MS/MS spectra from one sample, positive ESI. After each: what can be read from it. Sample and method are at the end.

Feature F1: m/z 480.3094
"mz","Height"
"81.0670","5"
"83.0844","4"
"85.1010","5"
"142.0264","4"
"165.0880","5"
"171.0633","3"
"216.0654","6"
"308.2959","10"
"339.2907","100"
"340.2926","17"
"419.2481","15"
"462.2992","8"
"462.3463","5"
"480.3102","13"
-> Lipid: LPE 18:1 (C23H46NO7P, [M+H]+). Observed at 4.4 min.
Peaks: m/z 85.1010 C6H13+; m/z 142.0264 C2H9NO4P+; m/z 480.3102 C23H47NO7P+ (precursor)

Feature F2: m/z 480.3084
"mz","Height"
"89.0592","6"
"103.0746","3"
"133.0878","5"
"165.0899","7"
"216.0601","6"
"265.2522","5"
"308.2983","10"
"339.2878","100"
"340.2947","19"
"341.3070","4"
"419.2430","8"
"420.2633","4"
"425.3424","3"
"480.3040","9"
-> Level 3: LPE 18:1 | C23H46NO7P | [M+H]+. Observed at 4.4 min.
Peaks: m/z 89.0592 C4H9O2+; m/z 165.0899 C10H13O2+; m/z 265.2522 C18H33O+; m/z 339.2878 C21H39O3+ (loss of C2H8NO4P); m/z 480.3040 C23H47NO7P+ (precursor)

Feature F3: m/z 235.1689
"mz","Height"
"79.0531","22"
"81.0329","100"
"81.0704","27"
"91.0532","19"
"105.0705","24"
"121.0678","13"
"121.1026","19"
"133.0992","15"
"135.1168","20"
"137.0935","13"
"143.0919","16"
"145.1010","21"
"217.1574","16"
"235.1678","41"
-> Composition C15H23O2+; not identified further. Observed at 4.5 min.
Peaks: m/z 79.0531 C6H7+ (loss of C9H16O2); m/z 81.0329 C5H5O+ (loss of C10H18O); m/z 81.0704 C6H9+ (loss of C9H14O2); m/z 91.0532 C7H7+ (loss of C8H16O2); m/z 105.0705 C8H9+ (loss of C7H14O2); m/z 135.1168 C10H15+ (loss of C5H8O2); m/z 145.1010 C11H13+ (loss of C4H10O2); m/z 217.1574 C15H21O+ (loss of H2O); m/z 235.1678 C15H23O2+ (precursor)
Chance of each structure for C15H22O2 [M+H]+: Polygodial, CC1(C)CCCC2(C)C(C=O)C(C=O)=CCC12: 0.25; Artemisinic acid, C=C(C(=O)O)C1CCC(C)C2CCC(C)=CC12: 0.05; not listed: 0.70

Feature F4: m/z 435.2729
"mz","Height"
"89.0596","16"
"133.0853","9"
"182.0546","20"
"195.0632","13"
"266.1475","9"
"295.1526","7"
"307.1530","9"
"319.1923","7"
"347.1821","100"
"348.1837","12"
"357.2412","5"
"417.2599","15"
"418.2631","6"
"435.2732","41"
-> Unassigned. Observed at 4.5 min.

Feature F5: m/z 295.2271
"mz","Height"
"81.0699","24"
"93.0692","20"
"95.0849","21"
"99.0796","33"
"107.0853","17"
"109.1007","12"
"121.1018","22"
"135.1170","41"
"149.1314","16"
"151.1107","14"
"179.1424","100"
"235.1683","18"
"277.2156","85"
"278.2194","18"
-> [M+H]+ of FA 18:3;O, C18H30O3; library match, given at the level the spectrum supports. Observed at 4.5 min.
Peaks: m/z 81.0699 C6H9+; m/z 93.0692 C7H9+; m/z 95.0849 C7H11+; m/z 99.0796 C6H11O+ (loss of C12H20O2); m/z 107.0853 C8H11+ (loss of C10H20O3); m/z 109.1007 C8H13+ (loss of C10H18O3); m/z 121.1018 C9H13+ (loss of C9H18O3); m/z 135.1170 C10H15+ (loss of C8H16O3); m/z 149.1314 C11H17+ (loss of C7H14O3); m/z 151.1107 C10H15O+ (loss of C8H16O2); m/z 179.1424 C12H19O+ (loss of C6H12O2); m/z 235.1683 C15H23O2+ (loss of C3H8O); m/z 277.2156 C18H29O2+ (loss of H2O)

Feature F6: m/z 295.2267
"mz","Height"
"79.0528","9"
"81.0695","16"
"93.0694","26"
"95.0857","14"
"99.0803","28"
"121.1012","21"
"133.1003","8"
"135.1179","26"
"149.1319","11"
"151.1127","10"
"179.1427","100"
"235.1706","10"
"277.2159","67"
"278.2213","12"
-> Composition C18H31O3+; not identified further. Observed at 4.6 min.
Peaks: m/z 81.0695 C6H9+; m/z 93.0694 C7H9+; m/z 95.0857 C7H11+; m/z 99.0803 C6H11O+ (loss of C12H20O2); m/z 121.1012 C9H13+ (loss of C9H18O3); m/z 133.1003 C10H13+ (loss of C8H18O3); m/z 149.1319 C11H17+ (loss of C7H14O3); m/z 179.1427 C12H19O+ (loss of C6H12O2); m/z 277.2159 C18H29O2+ (loss of H2O)

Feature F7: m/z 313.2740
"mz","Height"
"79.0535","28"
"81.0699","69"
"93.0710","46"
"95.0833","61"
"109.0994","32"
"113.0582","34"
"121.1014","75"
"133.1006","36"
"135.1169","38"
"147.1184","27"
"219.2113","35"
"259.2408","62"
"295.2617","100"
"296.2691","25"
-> Composition C19H37O3+; not identified further. Observed at 4.7 min.
Peaks: m/z 79.0535 C6H7+; m/z 81.0699 C6H9+; m/z 121.1014 C9H13+ (loss of C10H24O3); m/z 133.1006 C10H13+ (loss of C9H24O3); m/z 135.1169 C10H15+ (loss of C9H22O3); m/z 259.2408 C19H31+ (loss of 3 H2O); m/z 295.2617 C19H35O2+ (loss of H2O)

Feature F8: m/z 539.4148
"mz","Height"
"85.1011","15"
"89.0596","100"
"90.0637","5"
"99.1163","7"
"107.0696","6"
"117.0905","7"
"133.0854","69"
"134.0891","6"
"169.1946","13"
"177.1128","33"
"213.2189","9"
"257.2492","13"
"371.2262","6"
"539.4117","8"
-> Likely formula C28H58O9 ([M+H]+, ion C28H59O9+). Likely class: Organooxygen compounds. Observed at 4.7 min.
Peaks: m/z 85.1011 C6H13+; m/z 89.0596 C4H9O2+; m/z 99.1163 C7H15+; m/z 107.0696 C4H11O3+; m/z 117.0905 C6H13O2+; m/z 133.0854 C6H13O3+; m/z 169.1946 C12H25+; m/z 177.1128 C8H17O4+; m/z 371.2262 C16H35O9+ (loss of C12H24); m/z 539.4117 C28H59O9+ (precursor)
Chance of each structure for C28H58O9 [M+H]+: Octaethylene glycol monododecyl ether, CCCCCCCCCCCCOCCOCCOCCOCCOCCOCCOCCOCCO: 0.50; not listed: 0.50

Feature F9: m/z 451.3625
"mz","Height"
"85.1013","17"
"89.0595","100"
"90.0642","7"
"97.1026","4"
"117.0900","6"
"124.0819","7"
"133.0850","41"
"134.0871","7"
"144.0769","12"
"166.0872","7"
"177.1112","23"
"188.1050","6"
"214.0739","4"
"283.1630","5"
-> Composition C24H51O7+; not identified further. Another ion of the same compound would help confirm this. Observed at 4.8 min.
Peaks: m/z 85.1013 C6H13+; m/z 117.0900 C6H13O2+

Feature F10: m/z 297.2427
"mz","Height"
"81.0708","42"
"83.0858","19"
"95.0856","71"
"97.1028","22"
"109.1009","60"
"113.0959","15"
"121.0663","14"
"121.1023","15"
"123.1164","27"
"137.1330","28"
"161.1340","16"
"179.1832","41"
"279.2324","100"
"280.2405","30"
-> Composition C18H33O3+; not identified further. Observed at 4.8 min.
Peaks: m/z 83.0858 C6H11+; m/z 95.0856 C7H11+; m/z 109.1009 C8H13+ (loss of C10H20O3); m/z 113.0959 C7H13O+ (loss of C11H20O2); m/z 123.1164 C9H15+ (loss of C9H18O3); m/z 137.1330 C10H17+ (loss of C8H16O3); m/z 279.2324 C18H31O2+ (loss of H2O)

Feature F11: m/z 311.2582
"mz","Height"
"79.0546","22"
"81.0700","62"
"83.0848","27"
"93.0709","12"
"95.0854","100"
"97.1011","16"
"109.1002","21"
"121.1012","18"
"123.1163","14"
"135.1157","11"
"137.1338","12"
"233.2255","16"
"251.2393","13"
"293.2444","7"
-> Composition C19H35O3+; not identified further. Observed at 4.9 min.
Peaks: m/z 79.0546 C6H7+; m/z 81.0700 C6H9+; m/z 83.0848 C6H11+; m/z 95.0854 C7H11+; m/z 97.1011 C7H13+; m/z 109.1002 C8H13+; m/z 121.1012 C9H13+ (loss of C10H22O3); m/z 123.1163 C9H15+ (loss of C10H20O3); m/z 135.1157 C10H15+ (loss of C9H20O3); m/z 233.2255 C17H29+ (loss of C2H6O3)

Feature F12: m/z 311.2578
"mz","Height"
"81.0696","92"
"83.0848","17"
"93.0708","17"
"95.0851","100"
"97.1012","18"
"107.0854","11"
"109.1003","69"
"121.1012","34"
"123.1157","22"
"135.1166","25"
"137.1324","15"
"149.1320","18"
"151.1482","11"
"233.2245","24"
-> Composition C19H35O3+; not identified further. Likely class: Fatty Acyls. Observed at 4.9 min.
Peaks: m/z 81.0696 C6H9+; m/z 83.0848 C6H11+; m/z 95.0851 C7H11+; m/z 97.1012 C7H13+; m/z 107.0854 C8H11+; m/z 109.1003 C8H13+; m/z 121.1012 C9H13+ (loss of C10H22O3); m/z 123.1157 C9H15+ (loss of C10H20O3); m/z 135.1166 C10H15+ (loss of C9H20O3); m/z 137.1324 C10H17+ (loss of C9H18O3); m/z 149.1320 C11H17+ (loss of C8H18O3); m/z 151.1482 C11H19+ (loss of C8H16O3)

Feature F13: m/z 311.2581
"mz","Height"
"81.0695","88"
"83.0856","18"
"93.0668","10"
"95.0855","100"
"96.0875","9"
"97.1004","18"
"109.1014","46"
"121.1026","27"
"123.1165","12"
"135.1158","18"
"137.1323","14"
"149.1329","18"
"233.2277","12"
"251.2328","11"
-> Composition C19H35O3+; not identified further. Observed at 5.0 min.
Peaks: m/z 81.0695 C6H9+; m/z 83.0856 C6H11+; m/z 95.0855 C7H11+; m/z 97.1004 C7H13+; m/z 109.1014 C8H13+; m/z 123.1165 C9H15+ (loss of C10H20O3); m/z 135.1158 C10H15+ (loss of C9H20O3); m/z 137.1323 C10H17+ (loss of C9H18O3); m/z 149.1329 C11H17+ (loss of C8H18O3)

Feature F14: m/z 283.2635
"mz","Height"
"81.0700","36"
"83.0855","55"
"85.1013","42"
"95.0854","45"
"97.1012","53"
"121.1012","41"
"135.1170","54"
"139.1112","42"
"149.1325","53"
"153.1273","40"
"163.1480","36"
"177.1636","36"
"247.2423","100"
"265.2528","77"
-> Composition C18H35O2+; not identified further. Observed at 5.0 min.
Peaks: m/z 81.0700 C6H9+; m/z 83.0855 C6H11+; m/z 85.1013 C6H13+ (loss of C12H22O2); m/z 95.0854 C7H11+ (loss of C11H24O2); m/z 97.1012 C7H13+ (loss of C11H22O2); m/z 121.1012 C9H13+ (loss of C9H22O2); m/z 135.1170 C10H15+ (loss of C8H20O2); m/z 139.1112 C9H15O+ (loss of C9H20O); m/z 149.1325 C11H17+ (loss of C7H18O2); m/z 153.1273 C10H17O+ (loss of C8H18O); m/z 247.2423 C18H31+ (loss of 2 H2O); m/z 265.2528 C18H33O+ (loss of H2O)

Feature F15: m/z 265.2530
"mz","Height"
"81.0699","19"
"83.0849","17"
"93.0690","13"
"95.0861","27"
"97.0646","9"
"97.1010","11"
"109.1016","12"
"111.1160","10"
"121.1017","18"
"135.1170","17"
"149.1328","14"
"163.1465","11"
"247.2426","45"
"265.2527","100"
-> Composition C18H33O+; not identified further. Possibly formed in the source. Possibly an in-source product of F14. Observed at 5.0 min.
Peaks: m/z 81.0699 C6H9+ (loss of C12H24O); m/z 83.0849 C6H11+ (loss of C12H22O); m/z 93.0690 C7H9+ (loss of C11H24O); m/z 95.0861 C7H11+ (loss of C11H22O); m/z 97.0646 C6H9O+ (loss of C12H24); m/z 97.1010 C7H13+ (loss of C11H20O); m/z 109.1016 C8H13+ (loss of C10H20O); m/z 111.1160 C8H15+ (loss of C10H18O); m/z 121.1017 C9H13+ (loss of C9H20O); m/z 135.1170 C10H15+ (loss of C8H18O); m/z 149.1328 C11H17+ (loss of C7H16O); m/z 247.2426 C18H31+ (loss of H2O); m/z 265.2527 C18H33O+ (precursor)

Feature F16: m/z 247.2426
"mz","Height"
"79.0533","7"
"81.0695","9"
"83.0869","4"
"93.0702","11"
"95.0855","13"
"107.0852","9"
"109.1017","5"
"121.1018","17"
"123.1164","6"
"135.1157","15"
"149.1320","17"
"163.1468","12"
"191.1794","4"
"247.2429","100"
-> Composition C18H31+; not identified further. Observed at 5.0 min.
Peaks: m/z 79.0533 C6H7+ (loss of C12H24); m/z 81.0695 C6H9+ (loss of C12H22); m/z 93.0702 C7H9+ (loss of C11H22); m/z 95.0855 C7H11+ (loss of C11H20); m/z 107.0852 C8H11+ (loss of C10H20); m/z 109.1017 C8H13+ (loss of C10H18); m/z 121.1018 C9H13+ (loss of C9H18); m/z 123.1164 C9H15+ (loss of C9H16); m/z 135.1157 C10H15+ (loss of C8H16); m/z 149.1320 C11H17+ (loss of C7H14); m/z 163.1468 C12H19+ (loss of C6H12); m/z 191.1794 C14H23+ (loss of C4H8); m/z 247.2429 C18H31+ (precursor)

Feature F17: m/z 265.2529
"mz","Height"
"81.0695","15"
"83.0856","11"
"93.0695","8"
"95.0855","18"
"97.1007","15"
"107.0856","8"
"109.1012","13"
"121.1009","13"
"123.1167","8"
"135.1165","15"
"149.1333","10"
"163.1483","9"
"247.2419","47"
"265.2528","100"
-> Composition C18H33O+; not identified further. Likely class: Fatty Acyls. Possibly formed in the source. Observed at 5.0 min.
Peaks: m/z 81.0695 C6H9+ (loss of C12H24O); m/z 83.0856 C6H11+ (loss of C12H22O); m/z 93.0695 C7H9+ (loss of C11H24O); m/z 95.0855 C7H11+ (loss of C11H22O); m/z 97.1007 C7H13+ (loss of C11H20O); m/z 107.0856 C8H11+ (loss of C10H22O); m/z 109.1012 C8H13+ (loss of C10H20O); m/z 121.1009 C9H13+ (loss of C9H20O); m/z 123.1167 C9H15+ (loss of C9H18O); m/z 135.1165 C10H15+ (loss of C8H18O); m/z 163.1483 C12H19+ (loss of C6H14O); m/z 247.2419 C18H31+ (loss of H2O); m/z 265.2528 C18H33O+ (precursor)

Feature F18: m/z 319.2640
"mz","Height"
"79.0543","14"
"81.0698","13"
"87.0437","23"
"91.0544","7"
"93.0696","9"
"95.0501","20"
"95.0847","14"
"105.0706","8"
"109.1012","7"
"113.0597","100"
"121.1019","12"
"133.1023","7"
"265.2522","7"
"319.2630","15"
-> Composition C21H35O2+; not identified further. Observed at 5.0 min.
Peaks: m/z 79.0543 C6H7+; m/z 81.0698 C6H9+; m/z 87.0437 C4H7O2+; m/z 91.0544 C7H7+; m/z 93.0696 C7H9+; m/z 95.0847 C7H11+; m/z 105.0706 C8H9+; m/z 109.1012 C8H13+; m/z 113.0597 C6H9O2+; m/z 121.1019 C9H13+ (loss of C12H22O2); m/z 265.2522 C18H33O+ (loss of C3H2O); m/z 319.2630 C21H35O2+ (precursor)

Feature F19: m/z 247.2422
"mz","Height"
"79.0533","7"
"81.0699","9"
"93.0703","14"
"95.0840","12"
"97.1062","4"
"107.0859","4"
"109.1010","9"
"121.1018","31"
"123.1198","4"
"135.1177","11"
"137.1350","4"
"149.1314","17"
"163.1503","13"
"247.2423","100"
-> Composition C18H31+; not identified further. Another ion of the same compound would help confirm this. Observed at 5.0 min.
Peaks: m/z 79.0533 C6H7+ (loss of C12H24); m/z 81.0699 C6H9+ (loss of C12H22); m/z 93.0703 C7H9+ (loss of C11H22); m/z 107.0859 C8H11+ (loss of C10H20); m/z 109.1010 C8H13+ (loss of C10H18); m/z 121.1018 C9H13+ (loss of C9H18); m/z 149.1314 C11H17+ (loss of C7H14); m/z 247.2423 C18H31+ (precursor)

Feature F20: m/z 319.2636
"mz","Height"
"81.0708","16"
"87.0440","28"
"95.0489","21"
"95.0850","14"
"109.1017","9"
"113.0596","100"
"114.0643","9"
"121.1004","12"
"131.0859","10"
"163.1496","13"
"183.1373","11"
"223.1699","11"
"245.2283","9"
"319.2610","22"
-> Composition C21H35O2+; not identified further. Observed at 5.0 min.
Peaks: m/z 87.0440 C4H7O2+; m/z 95.0489 C6H7O+; m/z 95.0850 C7H11+; m/z 109.1017 C8H13+; m/z 113.0596 C6H9O2+; m/z 121.1004 C9H13+ (loss of C12H22O2); m/z 131.0859 C10H11+ (loss of C11H24O2); m/z 183.1373 C11H19O2+ (loss of C10H16); m/z 319.2610 C21H35O2+ (precursor)

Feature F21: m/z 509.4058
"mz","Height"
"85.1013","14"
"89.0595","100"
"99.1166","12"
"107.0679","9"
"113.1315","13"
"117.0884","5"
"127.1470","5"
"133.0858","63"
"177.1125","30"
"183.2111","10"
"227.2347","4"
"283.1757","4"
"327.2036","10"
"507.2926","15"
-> Likely formula C27H56O8 ([M+H]+, ion C27H57O8+). Likely class: Organooxygen compounds. Observed at 5.1 min.
Peaks: m/z 85.1013 C6H13+; m/z 99.1166 C7H15+; m/z 113.1315 C8H17+; m/z 127.1470 C9H19+; m/z 183.2111 C13H27+; m/z 283.1757 C12H27O7+
Chance of each structure for C27H56O8 [M+H]+: CCCCCCCCCCCCCOCCOCCOCCOCCOCCOCCOCCO: 0.13; CC(C)CCCCCCCCCCOCCOCCOCCOCCOCCOCCOCCO: 0.09; not listed: 0.78

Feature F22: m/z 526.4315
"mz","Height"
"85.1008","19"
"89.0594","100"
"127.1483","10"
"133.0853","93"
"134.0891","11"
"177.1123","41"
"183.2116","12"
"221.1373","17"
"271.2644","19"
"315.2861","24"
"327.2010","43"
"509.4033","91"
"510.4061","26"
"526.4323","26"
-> Likely formula C27H56O8 ([M+NH4]+, ion C27H60NO8+). Observed at 5.1 min.
Peaks: m/z 85.1008 C6H13+; m/z 127.1483 C9H19+; m/z 327.2010 C14H31O8+ (loss of C13H29N); m/z 509.4033 C27H57O8+ (loss of NH3); m/z 526.4323 C27H60NO8+ (precursor)
Chance of each structure for C27H56O8 [M+NH4]+: CCCCCCCCCCCCCOCCOCCOCCOCCOCCOCCOCCO: 0.19; CC(C)CCCCCCCCCCOCCOCCOCCOCCOCCOCCOCCO: 0.16; not listed: 0.65

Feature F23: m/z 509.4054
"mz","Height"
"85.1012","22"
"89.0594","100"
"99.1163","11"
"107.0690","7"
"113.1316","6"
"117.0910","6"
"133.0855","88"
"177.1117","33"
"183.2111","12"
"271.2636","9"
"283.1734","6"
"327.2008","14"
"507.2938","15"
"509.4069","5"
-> Likely formula C27H56O8 ([M+H]+, ion C27H57O8+). Observed at 5.1 min.
Peaks: m/z 85.1012 C6H13+; m/z 99.1163 C7H15+; m/z 113.1316 C8H17+; m/z 117.0910 C6H13O2+; m/z 183.2111 C13H27+; m/z 271.2636 C17H35O2+; m/z 283.1734 C12H27O7+; m/z 327.2008 C14H31O8+ (loss of C13H26); m/z 509.4069 C27H57O8+ (precursor)
Chance of each structure for C27H56O8 [M+H]+: CCCCCCCCCCCCCOCCOCCOCCOCCOCCOCCOCCO: 0.13; CC(C)CCCCCCCCCCOCCOCCOCCOCCOCCOCCOCCO: 0.09; not listed: 0.78

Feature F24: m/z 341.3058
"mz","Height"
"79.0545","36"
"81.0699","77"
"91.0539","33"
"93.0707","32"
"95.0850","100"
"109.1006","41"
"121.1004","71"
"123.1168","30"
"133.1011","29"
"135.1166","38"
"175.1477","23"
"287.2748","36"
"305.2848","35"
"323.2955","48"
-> Composition C21H41O3+; not identified further. Possibly formed in the source. Observed at 5.1 min.
Peaks: m/z 79.0545 C6H7+; m/z 81.0699 C6H9+; m/z 91.0539 C7H7+; m/z 95.0850 C7H11+; m/z 109.1006 C8H13+; m/z 121.1004 C9H13+; m/z 123.1168 C9H15+; m/z 133.1011 C10H13+; m/z 135.1166 C10H15+; m/z 175.1477 C13H19+ (loss of C8H22O3)

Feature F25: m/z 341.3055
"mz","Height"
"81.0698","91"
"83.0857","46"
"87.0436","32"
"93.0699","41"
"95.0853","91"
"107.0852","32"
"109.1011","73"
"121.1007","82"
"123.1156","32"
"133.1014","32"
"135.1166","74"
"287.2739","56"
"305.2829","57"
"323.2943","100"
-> Composition C21H41O3+; not identified further. Observed at 5.1 min.
Peaks: m/z 81.0698 C6H9+; m/z 83.0857 C6H11+; m/z 87.0436 C4H7O2+; m/z 93.0699 C7H9+; m/z 95.0853 C7H11+; m/z 107.0852 C8H11+; m/z 109.1011 C8H13+; m/z 121.1007 C9H13+; m/z 123.1156 C9H15+; m/z 133.1014 C10H13+; m/z 135.1166 C10H15+; m/z 287.2739 C21H35+ (loss of 3 H2O); m/z 305.2829 C21H37O+ (loss of 2 H2O); m/z 323.2943 C21H39O2+ (loss of H2O)

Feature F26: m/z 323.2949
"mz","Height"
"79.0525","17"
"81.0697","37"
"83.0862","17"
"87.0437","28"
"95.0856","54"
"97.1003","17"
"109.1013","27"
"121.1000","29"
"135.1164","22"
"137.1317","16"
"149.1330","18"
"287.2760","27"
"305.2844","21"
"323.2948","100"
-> Composition C21H39O2+; not identified further. Observed at 5.1 min.
Peaks: m/z 81.0697 C6H9+; m/z 83.0862 C6H11+; m/z 87.0437 C4H7O2+; m/z 95.0856 C7H11+; m/z 97.1003 C7H13+; m/z 109.1013 C8H13+; m/z 121.1000 C9H13+; m/z 135.1164 C10H15+ (loss of C11H24O2); m/z 137.1317 C10H17+ (loss of C11H22O2); m/z 149.1330 C11H17+ (loss of C10H22O2); m/z 305.2844 C21H37O+ (loss of H2O); m/z 323.2948 C21H39O2+ (precursor)

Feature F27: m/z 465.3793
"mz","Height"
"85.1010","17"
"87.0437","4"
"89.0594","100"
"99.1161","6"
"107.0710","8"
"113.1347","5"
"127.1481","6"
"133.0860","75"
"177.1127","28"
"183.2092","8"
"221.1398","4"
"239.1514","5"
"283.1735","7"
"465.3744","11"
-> Likely formula C25H52O7 ([M+H]+, ion C25H53O7+). Observed at 5.1 min.
Peaks: m/z 85.1010 C6H13+; m/z 87.0437 C4H7O2+; m/z 99.1161 C7H15+; m/z 107.0710 C4H11O3+; m/z 127.1481 C9H19+; m/z 283.1735 C12H27O7+ (loss of C13H26); m/z 465.3744 C25H53O7+ (precursor)
Chance of each structure for C25H52O7 [M+H]+: CCCCCCCCCCCCCOCCOCCOCCOCCOCCOCCO: 0.30; CC(C)CCCCCCCCCCOCCOCCOCCOCCOCCOCCO: 0.05; not listed: 0.65

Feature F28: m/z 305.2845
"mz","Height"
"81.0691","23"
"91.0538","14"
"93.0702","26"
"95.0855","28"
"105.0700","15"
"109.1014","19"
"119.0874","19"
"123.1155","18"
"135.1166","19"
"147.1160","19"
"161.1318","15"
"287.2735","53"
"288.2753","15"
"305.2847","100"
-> Composition C21H37O+; not identified further. Possibly an in-source product of F24. Observed at 5.2 min.
Peaks: m/z 81.0691 C6H9+; m/z 91.0538 C7H7+; m/z 93.0702 C7H9+; m/z 95.0855 C7H11+; m/z 105.0700 C8H9+; m/z 109.1014 C8H13+ (loss of C13H24O); m/z 135.1166 C10H15+ (loss of C11H22O); m/z 147.1160 C11H15+ (loss of C10H22O); m/z 161.1318 C12H17+ (loss of C9H20O); m/z 287.2735 C21H35+ (loss of H2O); m/z 305.2847 C21H37O+ (precursor)

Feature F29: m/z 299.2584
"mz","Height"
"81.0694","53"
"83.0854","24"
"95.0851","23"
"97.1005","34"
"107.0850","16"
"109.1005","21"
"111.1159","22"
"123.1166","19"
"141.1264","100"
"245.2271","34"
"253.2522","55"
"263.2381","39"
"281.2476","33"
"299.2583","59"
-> Composition C18H35O3+; not identified further. Observed at 5.2 min.
Peaks: m/z 81.0694 C6H9+; m/z 83.0854 C6H11+; m/z 95.0851 C7H11+; m/z 97.1005 C7H13+; m/z 107.0850 C8H11+ (loss of C10H24O3); m/z 109.1005 C8H13+ (loss of C10H22O3); m/z 111.1159 C8H15+ (loss of C10H20O3); m/z 123.1166 C9H15+ (loss of C9H20O3); m/z 141.1264 C9H17O+ (loss of C9H18O2); m/z 253.2522 C17H33O+ (loss of CH2O2); m/z 281.2476 C18H33O2+ (loss of H2O); m/z 299.2583 C18H35O3+ (precursor)

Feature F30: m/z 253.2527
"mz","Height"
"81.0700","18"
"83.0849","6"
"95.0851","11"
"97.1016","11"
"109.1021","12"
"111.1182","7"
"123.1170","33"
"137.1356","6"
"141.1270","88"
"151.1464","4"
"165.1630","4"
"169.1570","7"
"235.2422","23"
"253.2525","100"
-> Composition C17H33O+; not identified further. Observed at 5.2 min.
Peaks: m/z 81.0700 C6H9+ (loss of C11H24O); m/z 83.0849 C6H11+ (loss of C11H22O); m/z 95.0851 C7H11+ (loss of C10H22O); m/z 97.1016 C7H13+ (loss of C10H20O); m/z 123.1170 C9H15+ (loss of C8H18O); m/z 141.1270 C9H17O+ (loss of C8H16); m/z 165.1630 C12H21+ (loss of C5H12O); m/z 235.2422 C17H31+ (loss of H2O); m/z 253.2525 C17H33O+ (precursor)

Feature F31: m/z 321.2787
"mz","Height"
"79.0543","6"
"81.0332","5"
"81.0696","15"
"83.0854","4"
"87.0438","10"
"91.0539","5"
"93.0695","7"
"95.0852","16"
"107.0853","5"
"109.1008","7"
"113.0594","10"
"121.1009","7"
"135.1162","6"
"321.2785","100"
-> Composition C21H37O2+; not identified further. Observed at 5.3 min.
Peaks: m/z 79.0543 C6H7+; m/z 81.0332 C5H5O+; m/z 81.0696 C6H9+; m/z 83.0854 C6H11+; m/z 87.0438 C4H7O2+; m/z 91.0539 C7H7+; m/z 93.0695 C7H9+; m/z 95.0852 C7H11+; m/z 107.0853 C8H11+; m/z 109.1008 C8H13+; m/z 113.0594 C6H9O2+; m/z 121.1009 C9H13+; m/z 135.1162 C10H15+ (loss of C11H22O2); m/z 321.2785 C21H37O2+ (precursor)

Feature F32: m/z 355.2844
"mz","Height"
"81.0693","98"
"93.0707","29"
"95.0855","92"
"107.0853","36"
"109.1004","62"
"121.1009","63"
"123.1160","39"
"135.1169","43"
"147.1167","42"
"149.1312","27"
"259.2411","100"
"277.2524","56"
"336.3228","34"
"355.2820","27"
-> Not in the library, but it fragments like Avocadene 2-acetate (C=CCCCCCCCCCCCC(O)CC(CO)OC(C)=O) offset by +26.0157 = +C2H2. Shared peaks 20, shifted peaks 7. Ion C21H39O4+, neutral C21H38O4. Probably C2H2 more (two carbons and a double bond); the site is not known. The formula is firmer than the structure. Observed at 5.3 min.
Peaks: m/z 81.0693 C6H9+; m/z 95.0855 C7H11+; m/z 107.0853 C8H11+; m/z 109.1004 C8H13+; m/z 121.1009 C9H13+; m/z 123.1160 C9H15+; m/z 135.1169 C10H15+; m/z 147.1167 C11H15+; m/z 259.2411 C19H31+ (loss of C2H8O4); m/z 277.2524 C19H33O+ (loss of C2H6O3); m/z 355.2820 C21H39O4+ (precursor)

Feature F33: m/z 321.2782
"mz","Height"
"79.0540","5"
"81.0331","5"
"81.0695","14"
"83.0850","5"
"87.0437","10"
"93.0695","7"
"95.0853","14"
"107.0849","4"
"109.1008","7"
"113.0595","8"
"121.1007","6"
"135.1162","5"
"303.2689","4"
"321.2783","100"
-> Composition C21H37O2+; not identified further. Observed at 5.3 min.
Peaks: m/z 79.0540 C6H7+; m/z 81.0331 C5H5O+; m/z 81.0695 C6H9+; m/z 83.0850 C6H11+; m/z 87.0437 C4H7O2+; m/z 93.0695 C7H9+; m/z 95.0853 C7H11+; m/z 107.0849 C8H11+; m/z 109.1008 C8H13+; m/z 113.0595 C6H9O2+; m/z 121.1007 C9H13+; m/z 135.1162 C10H15+ (loss of C11H22O2); m/z 303.2689 C21H35O+ (loss of H2O); m/z 321.2783 C21H37O2+ (precursor)

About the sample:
Organism or sample type: Homo sapiens
Mass spectrometer: maXis
Preparation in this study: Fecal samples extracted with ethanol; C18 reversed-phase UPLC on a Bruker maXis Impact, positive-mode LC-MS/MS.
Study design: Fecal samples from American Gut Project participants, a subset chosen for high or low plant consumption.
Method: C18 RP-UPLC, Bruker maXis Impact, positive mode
Extract: ethanol
Material: feces
Dataset: AGP high/low plant consumption subset
Tags: fecal, human
